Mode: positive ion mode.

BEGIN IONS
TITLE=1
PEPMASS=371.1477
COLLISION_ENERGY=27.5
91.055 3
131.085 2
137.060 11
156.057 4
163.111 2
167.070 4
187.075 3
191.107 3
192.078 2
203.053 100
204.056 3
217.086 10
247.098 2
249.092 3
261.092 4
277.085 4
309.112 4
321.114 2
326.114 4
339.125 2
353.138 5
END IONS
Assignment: Unknown.

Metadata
Study organism: Schisandra chinensis
Acquired on: Q Exactive
Data set: Reference metabolome of Schisandra chinensis, several tissues, redundant spectra removed
